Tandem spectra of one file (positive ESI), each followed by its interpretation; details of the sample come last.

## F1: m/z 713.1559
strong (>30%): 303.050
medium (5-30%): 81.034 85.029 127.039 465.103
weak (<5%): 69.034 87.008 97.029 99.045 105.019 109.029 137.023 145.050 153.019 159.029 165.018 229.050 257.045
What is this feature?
Peaks explained: 465.103 C21H21O12+, 303.050 C15H11O7+. Ion C30H33O20+, likely [M+H]+ of C30H32O20; structure open. Class: Flavonoids. Collision energy 27.5.
Ranked candidates for C30H32O20 [M+H]+: 13% O=C(O)CC(=O)OCC1OC(Oc2c(-c3ccc(OC4OC(CO)C(O)C(O)C4O)c(O)c3)oc3cc(O)cc(O)c3c2=O)C(O)C(O)C1O; 11% O=C(O)CC(=O)OCC1OC(OCC2OC(Oc3c(-c4ccc(O)c(O)c4)oc4cc(O)cc(O)c4c3=O)C(O)C(O)C2O)C(O)C(O)C1O (in silico); 3% O=C(O)CC(=O)OCC1OC(Oc2c(-c3ccc(O)c(OC4OC(CO)C(O)C(O)C4O)c3)oc3cc(O)cc(O)c3c2=O)C(O)C(O)C1O (in silico); 73% other

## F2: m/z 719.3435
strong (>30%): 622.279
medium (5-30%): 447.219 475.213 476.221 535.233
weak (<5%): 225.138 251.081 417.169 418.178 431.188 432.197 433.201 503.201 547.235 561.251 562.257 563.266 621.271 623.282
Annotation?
Not annotated. Collision energy 27.5.

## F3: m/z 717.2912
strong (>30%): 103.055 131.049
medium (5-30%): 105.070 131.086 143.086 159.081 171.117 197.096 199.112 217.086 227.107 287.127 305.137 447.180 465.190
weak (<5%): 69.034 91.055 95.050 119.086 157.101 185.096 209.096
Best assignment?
The ion is C40H45O12+. Collision energy 27.5.

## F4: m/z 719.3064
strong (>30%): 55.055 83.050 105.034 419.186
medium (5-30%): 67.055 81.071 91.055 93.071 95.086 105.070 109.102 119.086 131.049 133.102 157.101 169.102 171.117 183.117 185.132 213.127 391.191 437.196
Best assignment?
The ion is C40H47O12+. Collision energy 27.5.

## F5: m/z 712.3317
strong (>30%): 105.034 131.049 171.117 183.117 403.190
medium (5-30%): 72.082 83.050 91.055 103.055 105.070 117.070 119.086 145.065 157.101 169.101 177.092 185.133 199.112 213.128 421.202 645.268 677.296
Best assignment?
Ion C38H50NO12+, likely [M+NH4]+ of C38H46O12; structure open. Collision energy 27.5.

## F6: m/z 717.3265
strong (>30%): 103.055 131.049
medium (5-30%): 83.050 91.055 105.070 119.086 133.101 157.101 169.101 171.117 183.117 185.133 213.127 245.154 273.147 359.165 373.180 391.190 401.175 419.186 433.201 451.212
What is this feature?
The ion is C41H49O11+. Class: Prenol lipids. Collision energy 27.5.

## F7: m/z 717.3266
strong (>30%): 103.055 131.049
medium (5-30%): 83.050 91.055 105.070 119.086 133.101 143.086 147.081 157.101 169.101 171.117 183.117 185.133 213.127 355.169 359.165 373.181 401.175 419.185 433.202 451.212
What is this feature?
Main product ions: 433.202 C27H29O5+, 131.049 C9H7O+, 103.055 C8H7+. The ion is C41H49O11+. Class: Prenol lipids. Collision energy 27.5.

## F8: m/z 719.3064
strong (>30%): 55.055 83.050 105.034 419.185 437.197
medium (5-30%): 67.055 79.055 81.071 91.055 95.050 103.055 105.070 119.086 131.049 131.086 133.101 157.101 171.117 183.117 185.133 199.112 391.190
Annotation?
The ion is C40H47O12+. Collision energy 27.5.

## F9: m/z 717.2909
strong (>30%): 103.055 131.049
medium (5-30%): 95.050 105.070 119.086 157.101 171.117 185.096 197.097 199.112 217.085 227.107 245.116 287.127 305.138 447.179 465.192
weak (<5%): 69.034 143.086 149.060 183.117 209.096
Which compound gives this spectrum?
The ion is C40H45O12+. Collision energy 27.5.

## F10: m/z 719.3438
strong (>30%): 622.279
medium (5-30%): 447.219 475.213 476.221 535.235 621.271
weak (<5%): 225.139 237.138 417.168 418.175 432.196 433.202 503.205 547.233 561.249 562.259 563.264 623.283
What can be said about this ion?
Unknown. Collision energy 27.5.

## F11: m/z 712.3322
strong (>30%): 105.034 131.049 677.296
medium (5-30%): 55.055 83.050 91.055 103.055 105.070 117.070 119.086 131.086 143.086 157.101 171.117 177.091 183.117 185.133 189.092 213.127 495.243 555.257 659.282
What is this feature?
Ion C38H50NO12+, likely [M+NH4]+ of C38H46O12; structure open. Collision energy 27.5.

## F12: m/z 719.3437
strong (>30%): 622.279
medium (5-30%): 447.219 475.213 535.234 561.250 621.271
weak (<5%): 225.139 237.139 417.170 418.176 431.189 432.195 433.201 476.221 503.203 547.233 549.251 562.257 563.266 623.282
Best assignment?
No annotation. Collision energy 27.5.

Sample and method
Organism listed for the study: Melia azedarach
Mass spectrometer: Q Exactive
Data set: Reference metabolome of Melia azedarach, several tissues, redundant spectra removed
